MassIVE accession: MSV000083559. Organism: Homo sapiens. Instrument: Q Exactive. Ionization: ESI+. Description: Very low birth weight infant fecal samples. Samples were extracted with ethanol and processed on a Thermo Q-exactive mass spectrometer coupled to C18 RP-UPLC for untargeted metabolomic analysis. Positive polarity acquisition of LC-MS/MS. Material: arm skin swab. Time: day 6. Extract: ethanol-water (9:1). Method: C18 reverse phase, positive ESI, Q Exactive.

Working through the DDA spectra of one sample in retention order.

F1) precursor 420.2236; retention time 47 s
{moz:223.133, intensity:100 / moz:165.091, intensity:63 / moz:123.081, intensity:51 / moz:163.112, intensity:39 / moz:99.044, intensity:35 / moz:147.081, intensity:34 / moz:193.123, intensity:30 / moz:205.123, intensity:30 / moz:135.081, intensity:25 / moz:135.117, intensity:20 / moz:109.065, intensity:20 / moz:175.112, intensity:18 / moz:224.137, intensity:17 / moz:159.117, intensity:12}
Ion C19H34NO9+, likely [M+NH4]+ of C19H30O9; structure open.
Annotated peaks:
- 223.133: C13H19O3+ (loss of C6H15NO6)
- 205.123: C13H17O2+
- 193.123: C12H17O2+
- 175.112: C12H15O+
- 165.091: C10H13O2+
- 163.112: C11H15O+
- 159.117: C12H15+
- 147.081: C10H11O+
- 135.117: C10H15+
- 135.081: C9H11O+
- 123.081: C8H11O+
- 109.065: C7H9O+
- 99.044: C5H7O2+

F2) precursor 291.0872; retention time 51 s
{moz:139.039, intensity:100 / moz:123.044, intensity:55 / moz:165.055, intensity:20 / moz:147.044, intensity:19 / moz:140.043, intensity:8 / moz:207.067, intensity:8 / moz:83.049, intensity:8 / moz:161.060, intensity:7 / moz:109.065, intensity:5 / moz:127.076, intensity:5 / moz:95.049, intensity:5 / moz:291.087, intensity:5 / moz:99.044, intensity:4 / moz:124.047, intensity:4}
Neutral formula C15H14O6 ([M+H]+); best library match epicatechin, SMILES Oc1cc(O)c2c(c1)OC(c1ccc(O)c(O)c1)C(O)C2. Ambiguous: 3`,4,4`,5,7-Pentahydroxyflavan (Oc1cc(O)c2c(c1)OC(c1ccc(O)c(O)c1)CC2O) fits too.
Annotated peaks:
- 291.087: precursor
- 207.067: C11H11O4+ (loss of C4H4O2)
- 165.055: C9H9O3+ (loss of C6H6O3)
- 161.060: C10H9O2+ (loss of C5H6O4)
- 147.044: C9H7O2+ (loss of C6H8O4)
- 139.039: C7H7O3+ (loss of C8H8O3)
- 123.044: C7H7O2+ (loss of C8H8O4)
- 95.049: C6H7O+ (loss of C9H8O5)

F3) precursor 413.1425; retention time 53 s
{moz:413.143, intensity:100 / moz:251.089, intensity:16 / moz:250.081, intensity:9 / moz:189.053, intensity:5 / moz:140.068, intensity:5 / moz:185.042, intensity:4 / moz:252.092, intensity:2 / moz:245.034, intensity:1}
Ion C17H26NaO10+, likely [M+Na]+ of C17H26O10; structure open.
Chance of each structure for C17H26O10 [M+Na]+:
- COc1cc(CC(O)CO)cc(OC)c1OC1OC(CO)C(O)C(O)C1O (0.48)
- other (0.52)
Annotated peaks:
- 413.143: precursor
- 251.089: C11H16NaO5+ (loss of C6H10O5)
- 250.081: C11H15NaO5+•
- 189.053: C9H10NaO3+
- 185.042: C6H10NaO5+

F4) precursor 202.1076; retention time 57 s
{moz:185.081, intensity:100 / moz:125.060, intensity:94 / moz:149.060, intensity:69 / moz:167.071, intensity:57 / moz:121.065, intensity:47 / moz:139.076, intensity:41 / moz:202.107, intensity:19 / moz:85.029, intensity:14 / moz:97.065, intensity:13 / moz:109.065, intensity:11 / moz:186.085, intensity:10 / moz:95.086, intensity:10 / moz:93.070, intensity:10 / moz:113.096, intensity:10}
The ion is C9H16NO4+.
Annotated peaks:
- 202.107: precursor
- 185.081: C9H13O4+ (loss of NH3)
- 167.071: C9H11O3+ (loss of H2O + NH3)
- 149.060: C9H9O2+ (loss of 2 H2O + NH3)
- 139.076: C8H11O2+ (loss of CH5NO2)
- 125.060: C7H9O2+ (loss of C2H7NO2)
- 121.065: C8H9O+ (loss of CH7NO3)
- 113.096: C7H13O+ (loss of C2H3NO3)
- 109.065: C7H9O+ (loss of C2H7NO3)
- 97.065: C6H9O+ (loss of C3H7NO3)
- 95.086: C7H11+ (loss of C2H5NO4)
- 93.070: C7H9+ (loss of C2H7NO4)
- 85.029: C4H5O2+ (loss of C5H11NO2)

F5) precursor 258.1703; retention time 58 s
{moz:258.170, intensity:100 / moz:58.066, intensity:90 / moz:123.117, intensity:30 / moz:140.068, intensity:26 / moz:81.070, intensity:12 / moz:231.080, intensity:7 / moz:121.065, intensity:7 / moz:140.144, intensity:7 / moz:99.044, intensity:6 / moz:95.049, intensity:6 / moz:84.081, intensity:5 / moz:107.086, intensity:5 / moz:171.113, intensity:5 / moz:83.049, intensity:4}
The ion is C13H24NO4+.
Annotated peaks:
- 258.170: precursor
- 140.144: C9H18N+ (loss of C4H6O4)
- 123.117: C9H15+ (loss of C4H9NO4)
- 121.065: C8H9O+ (loss of C5H15NO3)
- 107.086: C8H11+ (loss of C5H13NO4)
- 99.044: C5H7O2+ (loss of C8H17NO2)
- 95.049: C6H7O+ (loss of C7H17NO3)
- 84.081: C5H10N+ (loss of C8H14O4)
- 83.049: C5H7O+ (loss of C8H17NO3)
- 81.070: C6H9+ (loss of C7H15NO4)
- 58.066: C3H8N+

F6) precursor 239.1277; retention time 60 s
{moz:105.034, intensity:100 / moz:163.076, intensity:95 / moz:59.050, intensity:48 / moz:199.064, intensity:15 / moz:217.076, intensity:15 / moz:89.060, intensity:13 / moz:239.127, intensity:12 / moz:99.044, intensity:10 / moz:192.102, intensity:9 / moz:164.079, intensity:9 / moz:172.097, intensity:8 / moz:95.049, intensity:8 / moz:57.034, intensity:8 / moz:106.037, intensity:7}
Ion C13H19O4+, likely [M+H]+ of C13H18O4; structure open. Class: Benzene and substituted derivatives.
Chance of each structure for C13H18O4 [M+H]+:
- 1-(2-hydroxypropoxy)propan-2-yl benzoate, CC(O)COCC(C)OC(=O)c1ccccc1 (0.10)
- other (0.90)
Annotated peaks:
- 239.127: precursor
- 163.076: C10H11O2+ (loss of C3H8O2)
- 105.034: C7H5O+ (loss of C6H14O3)
- 99.044: C5H7O2+ (loss of C8H12O2)
- 95.049: C6H7O+ (loss of C7H12O3)
- 89.060: C4H9O2+ (loss of C9H10O2)
- 59.050: C3H7O+ (loss of C10H12O3)
- 57.034: C3H5O+ (loss of C10H14O3)

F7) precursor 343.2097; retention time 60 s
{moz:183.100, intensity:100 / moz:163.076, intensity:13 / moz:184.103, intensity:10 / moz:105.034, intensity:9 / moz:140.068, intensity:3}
The ion is C16H32NaO6+.
Annotated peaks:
- 183.100: C8H16NaO3+ (loss of C8H16O3)
- 163.076: C10H11O2+ (loss of C6H21NaO4)
- 105.034: C7H5O+

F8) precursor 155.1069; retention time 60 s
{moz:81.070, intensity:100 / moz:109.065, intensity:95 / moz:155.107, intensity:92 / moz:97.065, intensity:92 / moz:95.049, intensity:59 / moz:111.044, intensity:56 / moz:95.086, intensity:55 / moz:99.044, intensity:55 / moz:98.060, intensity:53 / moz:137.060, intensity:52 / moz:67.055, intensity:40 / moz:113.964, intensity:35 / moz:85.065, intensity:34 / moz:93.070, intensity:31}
Ion C9H15O2+, likely [M+H]+ of C9H14O2; structure open.
Chance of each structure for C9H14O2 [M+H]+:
- 4-methyloct-3-ene-2,7-dione, CC(=O)C=C(C)CCC(C)=O (0.06)
- 3-methyloct-3-ene-2,7-dione, CC(=O)CCC=C(C)C(C)=O (0.06)
- other (0.88)
Annotated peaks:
- 155.107: precursor
- 111.044: C6H7O2+ (loss of C3H8)
- 109.065: C7H9O+ (loss of C2H6O)
- 99.044: C5H7O2+ (loss of C4H8)
- 97.065: C6H9O+ (loss of C3H6O)
- 95.086: C7H11+ (loss of C2H4O2)
- 95.049: C6H7O+ (loss of C3H8O)
- 93.070: C7H9+ (loss of C2H6O2)
- 85.065: C5H9O+ (loss of C4H6O)
- 81.070: C6H9+ (loss of C3H6O2)
- 67.055: C5H7+ (loss of C4H8O2)

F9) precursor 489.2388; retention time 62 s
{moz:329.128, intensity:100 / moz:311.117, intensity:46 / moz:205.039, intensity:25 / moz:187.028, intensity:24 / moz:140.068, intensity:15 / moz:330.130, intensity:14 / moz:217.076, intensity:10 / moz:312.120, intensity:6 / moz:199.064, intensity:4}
Unassigned.

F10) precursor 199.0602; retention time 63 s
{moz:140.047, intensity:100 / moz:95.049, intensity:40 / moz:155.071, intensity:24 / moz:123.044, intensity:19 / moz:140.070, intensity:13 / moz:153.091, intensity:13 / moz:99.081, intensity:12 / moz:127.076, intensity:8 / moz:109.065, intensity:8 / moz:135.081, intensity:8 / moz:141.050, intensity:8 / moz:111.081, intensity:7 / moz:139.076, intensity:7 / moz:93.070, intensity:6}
Level 3: C9H10O5 | [M+H]+ | Syringic acid or isomer | COc1cc(C(=O)O)cc(OC)c1O.
Annotated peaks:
- 155.071: C8H11O3+ (loss of CO2)
- 140.047: C7H8O3+•
- 123.044: C7H7O2+ (loss of C2H4O3)
- 95.049: C6H7O+ (loss of C3H4O4)

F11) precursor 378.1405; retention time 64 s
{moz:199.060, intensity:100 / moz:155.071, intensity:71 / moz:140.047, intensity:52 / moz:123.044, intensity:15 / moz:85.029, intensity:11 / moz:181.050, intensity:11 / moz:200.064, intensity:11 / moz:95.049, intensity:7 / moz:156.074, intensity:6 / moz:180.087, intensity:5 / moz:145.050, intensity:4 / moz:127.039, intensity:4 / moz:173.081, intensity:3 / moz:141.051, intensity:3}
Glucosyringic acid, COc1cc(C(=O)O)cc(OC)c1OC1OC(CO)C(O)C(O)C1O or a close isomer (C15H20O10, [M+NH4]+).
Chance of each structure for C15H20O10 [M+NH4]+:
- Glucosyringic acid, COc1cc(C(=O)O)cc(OC)c1OC1OC(CO)C(O)C(O)C1O (0.40)
- Benzoic acid + 1O, 2MeO, O-Hex, COc1cc(C(=O)OC2OC(CO)C(O)C(O)C2O)cc(OC)c1O (0.12)
- other (0.48)
Annotated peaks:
- 199.060: C9H11O5+ (loss of C6H13NO5)
- 181.050: C9H9O4+ (loss of C6H15NO6)
- 180.087: C6H14NO5+ (loss of C9H10O5)
- 155.071: C8H11O3+
- 145.050: C6H9O4+
- 140.047: C7H8O3+•
- 123.044: C7H7O2+
- 95.049: C6H7O+
- 85.029: C4H5O2+

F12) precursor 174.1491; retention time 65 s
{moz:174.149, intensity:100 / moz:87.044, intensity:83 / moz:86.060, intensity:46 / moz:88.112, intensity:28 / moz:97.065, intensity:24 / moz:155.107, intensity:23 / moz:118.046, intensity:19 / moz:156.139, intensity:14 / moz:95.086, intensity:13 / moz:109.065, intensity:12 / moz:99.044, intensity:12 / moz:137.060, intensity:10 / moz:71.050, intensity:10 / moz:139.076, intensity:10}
Ion C9H20NO2+, likely [M+H]+ of C9H19NO2; structure open.
Chance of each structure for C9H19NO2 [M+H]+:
- 4-(pentylamino)butanoic acid, CCCCCNCCCC(=O)O (0.37)
- 4-(3-methylbutylamino)butanoic acid, CC(C)CCNCCCC(=O)O (0.05)
- 4-(2-methylbutylamino)butanoic acid, CCC(C)CNCCCC(=O)O (0.04)
- other (0.54)
Annotated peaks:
- 174.149: precursor
- 156.139: C9H18NO+ (loss of H2O)
- 97.065: C6H9O+ (loss of C3H11NO)
- 95.086: C7H11+ (loss of C2H9NO2)
- 88.112: C5H14N+ (loss of C4H6O2)
- 87.044: C4H7O2+ (loss of C5H13N)
- 86.060: C4H8NO+ (loss of C5H12O)
- 71.050: C4H7O+ (loss of C5H13NO)

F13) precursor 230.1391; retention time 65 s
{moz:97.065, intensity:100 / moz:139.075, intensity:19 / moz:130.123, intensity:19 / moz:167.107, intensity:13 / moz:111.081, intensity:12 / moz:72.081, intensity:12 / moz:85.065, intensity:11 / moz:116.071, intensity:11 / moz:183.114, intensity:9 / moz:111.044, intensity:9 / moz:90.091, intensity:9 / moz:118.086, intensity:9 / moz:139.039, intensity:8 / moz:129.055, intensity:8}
Ion C11H20NO4+, likely [M+NH4]+ of C11H16O4; structure open.
Annotated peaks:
- 167.107: C10H15O2+ (loss of CH5NO2)
- 139.075: C8H11O2+ (loss of C3H9NO2)
- 129.055: C6H9O3+ (loss of C5H11NO)
- 111.081: C7H11O+ (loss of C4H9NO3)
- 111.044: C6H7O2+ (loss of C5H13NO2)
- 97.065: C6H9O+ (loss of C5H11NO3)
- 85.065: C5H9O+ (loss of C6H11NO3)

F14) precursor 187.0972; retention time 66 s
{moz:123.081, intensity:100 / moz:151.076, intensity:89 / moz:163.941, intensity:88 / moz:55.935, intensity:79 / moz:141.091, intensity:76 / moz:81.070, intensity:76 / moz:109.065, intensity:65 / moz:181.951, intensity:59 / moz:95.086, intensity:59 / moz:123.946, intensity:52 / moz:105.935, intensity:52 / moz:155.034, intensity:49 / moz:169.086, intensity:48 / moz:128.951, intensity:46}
The ion is C9H15O4+. May be an in-source fragment.
Annotated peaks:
- 169.086: C9H13O3+ (loss of H2O)
- 151.076: C9H11O2+ (loss of 2 H2O)
- 141.091: C8H13O2+ (loss of CH2O2)
- 123.081: C8H11O+ (loss of CH2O2 + H2O)
- 109.065: C7H9O+ (loss of C2H6O3)
- 95.086: C7H11+ (loss of C2H4O4)
- 81.070: C6H9+ (loss of C3H6O4)

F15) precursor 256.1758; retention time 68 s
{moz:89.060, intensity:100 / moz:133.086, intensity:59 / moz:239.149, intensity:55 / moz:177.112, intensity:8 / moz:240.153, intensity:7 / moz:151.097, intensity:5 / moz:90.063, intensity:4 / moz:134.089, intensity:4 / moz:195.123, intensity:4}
[M+NH4]+ of C10H22O6: pentaethylene glycol, OCCOCCOCCOCCOCCO.
Chance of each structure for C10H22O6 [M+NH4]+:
- pentaethylene glycol, OCCOCCOCCOCCOCCO (0.91)
- other (0.09)
Annotated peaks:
- 239.149: C10H23O6+ (loss of NH3)
- 177.112: C8H17O4+ (piece *CCOCCOCCOCCO)
- 151.097: C6H15O4+ (piece *OCCOCCOCCO)
- 133.086: C6H13O3+ (piece *CCOCCOCCO)
- 89.060: C4H9O2+ (piece *CCOCCO)

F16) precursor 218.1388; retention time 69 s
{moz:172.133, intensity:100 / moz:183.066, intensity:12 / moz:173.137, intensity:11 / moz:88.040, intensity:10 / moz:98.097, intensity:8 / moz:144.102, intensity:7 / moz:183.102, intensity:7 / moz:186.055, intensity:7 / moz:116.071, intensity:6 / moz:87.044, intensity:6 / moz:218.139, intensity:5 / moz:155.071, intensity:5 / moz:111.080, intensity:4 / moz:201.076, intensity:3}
The ion is C10H20NO4+. Class: Carboxylic acids and derivatives.
Annotated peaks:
- 218.139: precursor
- 183.102: C10H15O3+ (loss of H2O + NH3)
- 172.133: C9H18NO2+ (loss of CH2O2)
- 155.071: C8H11O3+ (loss of C2H9NO)
- 144.102: C7H14NO2+ (loss of C3H6O2)
- 116.071: C5H10NO2+ (loss of C5H10O2)
- 98.097: C6H12N+ (loss of C4H8O4)
- 88.040: C3H6NO2+ (loss of C7H14O2)
- 87.044: C4H7O2+ (loss of C6H13NO2)

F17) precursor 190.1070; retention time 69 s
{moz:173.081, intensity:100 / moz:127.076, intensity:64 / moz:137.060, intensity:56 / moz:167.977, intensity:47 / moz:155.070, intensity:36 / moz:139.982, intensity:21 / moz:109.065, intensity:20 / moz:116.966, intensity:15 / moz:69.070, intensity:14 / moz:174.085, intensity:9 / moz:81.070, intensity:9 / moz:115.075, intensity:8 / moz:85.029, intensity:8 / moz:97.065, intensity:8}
Ion C8H16NO4+, likely [M+NH4]+ of C8H12O4; structure open.
Annotated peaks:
- 173.081: C8H13O4+ (loss of NH3)
- 155.070: C8H11O3+ (loss of H2O + NH3)
- 137.060: C8H9O2+ (loss of 2 H2O + NH3)
- 127.076: C7H11O2+ (loss of CH5NO2)
- 115.075: C6H11O2+ (loss of C2H5NO2)
- 109.065: C7H9O+ (loss of CH7NO3)
- 97.065: C6H9O+ (loss of C2H7NO3)
- 85.029: C4H5O2+ (loss of C4H11NO2)
- 81.070: C6H9+ (loss of C2H7NO4)
- 69.070: C5H9+ (loss of C3H7NO4)

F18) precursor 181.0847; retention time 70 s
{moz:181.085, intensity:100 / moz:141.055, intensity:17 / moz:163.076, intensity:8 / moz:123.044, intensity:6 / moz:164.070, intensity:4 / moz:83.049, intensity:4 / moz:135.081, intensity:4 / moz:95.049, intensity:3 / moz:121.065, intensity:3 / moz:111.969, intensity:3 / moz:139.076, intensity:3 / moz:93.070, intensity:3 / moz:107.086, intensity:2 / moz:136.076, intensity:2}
The ion is C10H13O3+.
Annotated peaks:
- 181.085: precursor
- 163.076: C10H11O2+ (loss of H2O)
- 141.055: C7H9O3+ (loss of C3H4)
- 139.076: C8H11O2+ (loss of C2H2O)
- 135.081: C9H11O+ (loss of CH2O2)
- 123.044: C7H7O2+ (loss of C3H6O)
- 121.065: C8H9O+ (loss of C2H4O2)
- 107.086: C8H11+ (loss of C2H2O3)
- 95.049: C6H7O+ (loss of C4H6O2)
- 93.070: C7H9+ (loss of C3H4O3)
- 83.049: C5H7O+ (loss of C5H6O2)

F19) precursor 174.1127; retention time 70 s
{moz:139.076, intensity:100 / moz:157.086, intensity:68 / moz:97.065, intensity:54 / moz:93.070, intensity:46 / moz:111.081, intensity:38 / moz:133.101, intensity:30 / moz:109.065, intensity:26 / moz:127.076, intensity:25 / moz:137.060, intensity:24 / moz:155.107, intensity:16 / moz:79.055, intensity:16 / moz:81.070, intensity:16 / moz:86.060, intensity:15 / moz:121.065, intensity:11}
Ion C8H16NO3+, likely [M+NH4]+ of C8H12O3; structure open.
Annotated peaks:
- 157.086: C8H13O3+ (loss of NH3)
- 139.076: C8H11O2+ (loss of H2O + NH3)
- 127.076: C7H11O2+ (loss of CH5NO)
- 121.065: C8H9O+ (loss of 2 H2O + NH3)
- 111.081: C7H11O+ (loss of CH5NO2)
- 109.065: C7H9O+ (loss of CH7NO2)
- 97.065: C6H9O+ (loss of C2H7NO2)
- 93.070: C7H9+ (loss of CH7NO3)
- 81.070: C6H9+ (loss of C2H7NO3)
- 79.055: C6H7+ (loss of C2H9NO3)

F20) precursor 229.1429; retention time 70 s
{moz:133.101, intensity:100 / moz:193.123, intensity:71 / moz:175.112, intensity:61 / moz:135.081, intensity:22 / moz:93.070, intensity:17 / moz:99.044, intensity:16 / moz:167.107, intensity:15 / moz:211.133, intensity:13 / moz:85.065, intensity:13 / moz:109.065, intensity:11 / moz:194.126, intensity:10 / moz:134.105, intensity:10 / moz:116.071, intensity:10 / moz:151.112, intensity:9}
Ion C12H21O4+, likely [M+H]+ of C12H20O4; structure open.
Annotated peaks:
- 211.133: C12H19O3+ (loss of H2O)
- 193.123: C12H17O2+ (loss of 2 H2O)
- 175.112: C12H15O+ (loss of 3 H2O)
- 167.107: C10H15O2+ (loss of C2H6O2)
- 151.112: C10H15O+ (loss of C2H6O3)
- 135.081: C9H11O+ (loss of C3H10O3)
- 133.101: C10H13+ (loss of C2H8O4)
- 109.065: C7H9O+ (loss of C5H12O3)
- 99.044: C5H7O2+ (loss of C7H14O2)
- 93.070: C7H9+ (loss of C5H12O4)
- 85.065: C5H9O+ (loss of C7H12O3)

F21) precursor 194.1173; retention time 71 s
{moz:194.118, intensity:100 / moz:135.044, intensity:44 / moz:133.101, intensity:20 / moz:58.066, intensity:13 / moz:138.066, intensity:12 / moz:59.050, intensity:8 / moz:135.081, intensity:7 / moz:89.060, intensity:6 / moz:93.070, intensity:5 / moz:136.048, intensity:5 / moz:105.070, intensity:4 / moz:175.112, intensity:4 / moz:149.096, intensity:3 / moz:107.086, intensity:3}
The ion is C11H16NO2+.
Annotated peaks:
- 194.118: precursor
- 149.096: C10H13O+ (loss of CH3NO)
- 135.081: C9H11O+ (loss of C2H5NO)
- 135.044: C8H7O2+ (loss of C3H9N)
- 133.101: C10H13+ (loss of CH3NO2)
- 107.086: C8H11+ (loss of C3H5NO2)
- 105.070: C8H9+ (loss of C3H7NO2)
- 93.070: C7H9+ (loss of C4H7NO2)
- 59.050: C3H7O+ (loss of C8H9NO)
- 58.066: C3H8N+ (loss of C8H8O2)

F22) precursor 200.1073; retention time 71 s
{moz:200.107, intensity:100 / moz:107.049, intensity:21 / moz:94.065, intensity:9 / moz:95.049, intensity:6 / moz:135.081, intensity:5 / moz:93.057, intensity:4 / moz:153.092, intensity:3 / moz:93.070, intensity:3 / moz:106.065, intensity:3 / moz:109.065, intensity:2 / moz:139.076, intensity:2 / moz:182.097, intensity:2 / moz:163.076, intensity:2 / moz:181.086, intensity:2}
Ion C13H14NO+, likely [M+H]+ of C13H13NO; structure open.
Annotated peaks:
- 200.107: precursor
- 182.097: C13H12N+ (loss of H2O)
- 135.081: C9H11O+ (loss of C4H3N)
- 109.065: C7H9O+ (loss of C6H5N)
- 107.049: C7H7O+ (loss of C6H7N)
- 106.065: C7H8N+ (loss of C6H6O)
- 95.049: C6H7O+ (loss of C7H7N)
- 94.065: C6H8N+ (loss of C7H6O)
- 93.070: C7H9+ (loss of C6H5NO)
- 93.057: C6H7N+•

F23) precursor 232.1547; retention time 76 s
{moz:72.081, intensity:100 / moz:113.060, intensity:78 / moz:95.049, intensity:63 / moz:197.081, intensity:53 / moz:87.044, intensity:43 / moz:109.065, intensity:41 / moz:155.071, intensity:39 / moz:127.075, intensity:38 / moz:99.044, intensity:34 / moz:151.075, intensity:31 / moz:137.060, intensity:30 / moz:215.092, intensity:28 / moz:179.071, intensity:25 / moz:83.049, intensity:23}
The ion is C11H22NO4+.
Annotated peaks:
- 155.071: C8H11O3+ (loss of C3H11NO)
- 151.075: C9H11O2+ (loss of C2H11NO2)
- 137.060: C8H9O2+ (loss of C3H13NO2)
- 127.075: C7H11O2+ (loss of C4H11NO2)
- 113.060: C6H9O2+ (loss of C5H13NO2)
- 109.065: C7H9O+ (loss of C4H13NO3)
- 99.044: C5H7O2+ (loss of C6H15NO2)
- 95.049: C6H7O+ (loss of C5H15NO3)
- 87.044: C4H7O2+ (loss of C7H15NO2)
- 83.049: C5H7O+ (loss of C6H15NO3)

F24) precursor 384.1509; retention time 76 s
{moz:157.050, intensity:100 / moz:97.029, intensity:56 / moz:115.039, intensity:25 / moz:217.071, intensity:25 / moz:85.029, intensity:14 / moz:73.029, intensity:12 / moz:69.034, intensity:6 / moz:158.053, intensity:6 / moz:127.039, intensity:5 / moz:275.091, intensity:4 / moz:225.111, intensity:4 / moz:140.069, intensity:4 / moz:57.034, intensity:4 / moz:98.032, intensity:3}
Ion C14H26NO11+, likely [M+NH4]+ of C14H22O11; structure open. Class: Organooxygen compounds.
Annotated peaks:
- 217.071: C9H13O6+ (loss of C5H13NO5)
- 157.050: C7H9O4+
- 127.039: C6H7O3+
- 115.039: C5H7O3+
- 97.029: C5H5O2+
- 85.029: C4H5O2+
- 73.029: C3H5O2+
- 69.034: C4H5O+
- 57.034: C3H5O+

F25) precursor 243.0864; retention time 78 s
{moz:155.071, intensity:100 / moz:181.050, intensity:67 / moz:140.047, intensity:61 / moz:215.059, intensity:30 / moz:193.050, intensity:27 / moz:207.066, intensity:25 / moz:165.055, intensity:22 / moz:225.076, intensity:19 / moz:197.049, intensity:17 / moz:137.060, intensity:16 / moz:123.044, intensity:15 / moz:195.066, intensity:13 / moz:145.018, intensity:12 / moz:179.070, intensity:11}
Ion C11H15O6+, likely [M+H]+ of C11H14O6; structure open.
Chance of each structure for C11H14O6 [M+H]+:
- 2,3-dihydroxy-1-(4-hydroxy-3,5-dimethoxyphenyl)propan-1-one, COc1cc(C(=O)C(O)CO)cc(OC)c1O (0.48)
- methyl 2-hydroxy-2-(4-hydroxy-3,5-dimethoxyphenyl)acetate, COC(=O)C(O)c1cc(OC)c(O)c(OC)c1 (0.04)
- other (0.48)
Annotated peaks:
- 225.076: C11H13O5+ (loss of H2O)
- 207.066: C11H11O4+ (loss of 2 H2O)
- 195.066: C10H11O4+ (loss of CH4O2)
- 193.050: C10H9O4+ (loss of CH6O2)
- 181.050: C9H9O4+ (loss of C2H6O2)
- 179.070: C10H11O3+ (loss of CH2O2 + H2O)
- 165.055: C9H9O3+ (loss of C2H6O3)
- 155.071: C8H11O3+ (loss of C3H4O3)
- 140.047: C7H8O3+•
- 137.060: C8H9O2+ (loss of C3H6O4)
- 123.044: C7H7O2+ (loss of C4H8O4)

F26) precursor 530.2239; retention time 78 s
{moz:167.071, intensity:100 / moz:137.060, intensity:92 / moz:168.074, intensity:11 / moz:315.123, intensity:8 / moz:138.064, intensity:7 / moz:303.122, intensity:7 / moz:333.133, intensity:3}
Ion C24H36NO12+, likely [M+NH4]+ of C24H32O12; structure open.
Annotated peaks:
- 303.122: C17H19O5+
- 167.071: C9H11O3+
- 137.060: C8H9O2+

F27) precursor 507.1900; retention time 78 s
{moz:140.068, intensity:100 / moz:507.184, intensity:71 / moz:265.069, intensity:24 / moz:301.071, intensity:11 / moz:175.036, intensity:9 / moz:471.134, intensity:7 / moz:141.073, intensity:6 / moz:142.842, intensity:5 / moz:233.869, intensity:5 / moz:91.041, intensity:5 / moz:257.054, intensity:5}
No confident match or formula.

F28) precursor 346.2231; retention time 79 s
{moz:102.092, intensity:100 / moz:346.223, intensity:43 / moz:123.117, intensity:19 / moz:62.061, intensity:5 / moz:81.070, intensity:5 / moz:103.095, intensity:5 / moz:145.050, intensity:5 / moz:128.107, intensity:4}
Ion C17H32NO6+, likely [M+H]+ of C17H31NO6; structure open.
Chance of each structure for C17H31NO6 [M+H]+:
- CC1(C)CC(OC(=O)CCC(=O)OCCO)CC(C)(C)N1CCO (in silico) (0.16)
- CC1(C)CC(OCCOC(=O)CCC(=O)O)CC(C)(C)N1CCO (in silico) (0.05)
- other (0.79)
Annotated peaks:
- 346.223: precursor
- 145.050: C6H9O4+
- 128.107: C7H14NO+
- 123.117: C9H15+
- 102.092: C5H12NO+
- 81.070: C6H9+
- 62.061: C2H8NO+

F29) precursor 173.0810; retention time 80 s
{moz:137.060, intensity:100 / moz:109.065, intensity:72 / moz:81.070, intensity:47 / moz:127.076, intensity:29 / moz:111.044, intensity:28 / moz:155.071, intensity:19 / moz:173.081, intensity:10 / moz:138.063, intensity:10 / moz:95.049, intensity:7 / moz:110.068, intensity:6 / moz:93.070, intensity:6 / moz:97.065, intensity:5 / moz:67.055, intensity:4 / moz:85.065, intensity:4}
The ion is C8H13O4+.
Annotated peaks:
- 173.081: precursor
- 155.071: C8H11O3+ (loss of H2O)
- 137.060: C8H9O2+ (loss of 2 H2O)
- 127.076: C7H11O2+ (loss of CH2O2)
- 111.044: C6H7O2+ (loss of C2H6O2)
- 109.065: C7H9O+ (loss of CH2O2 + H2O)
- 97.065: C6H9O+ (loss of C2H4O3)
- 95.049: C6H7O+ (loss of C2H6O3)
- 93.070: C7H9+ (loss of CH4O4)
- 81.070: C6H9+ (loss of C2H4O4)
- 67.055: C5H7+ (loss of C3H6O4)

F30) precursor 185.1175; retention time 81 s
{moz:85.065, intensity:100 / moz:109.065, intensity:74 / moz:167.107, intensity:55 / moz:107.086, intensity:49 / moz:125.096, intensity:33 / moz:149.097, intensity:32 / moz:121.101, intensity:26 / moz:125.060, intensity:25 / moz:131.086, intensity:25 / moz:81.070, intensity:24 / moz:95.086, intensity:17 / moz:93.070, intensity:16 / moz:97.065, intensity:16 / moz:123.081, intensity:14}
The ion is C10H17O3+.
Annotated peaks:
- 167.107: C10H15O2+ (loss of H2O)
- 149.097: C10H13O+ (loss of 2 H2O)
- 131.086: C10H11+ (loss of 3 H2O)
- 125.096: C8H13O+ (loss of C2H4O2)
- 125.060: C7H9O2+ (loss of C3H8O)
- 123.081: C8H11O+ (loss of C2H6O2)
- 121.101: C9H13+ (loss of CH2O2 + H2O)
- 109.065: C7H9O+ (loss of C3H8O2)
- 107.086: C8H11+ (loss of C2H6O3)
- 97.065: C6H9O+ (loss of C4H8O2)
- 95.086: C7H11+ (loss of C3H6O3)
- 93.070: C7H9+ (loss of C3H8O3)
- 85.065: C5H9O+ (loss of C5H8O2)
- 81.070: C6H9+ (loss of C4H8O3)
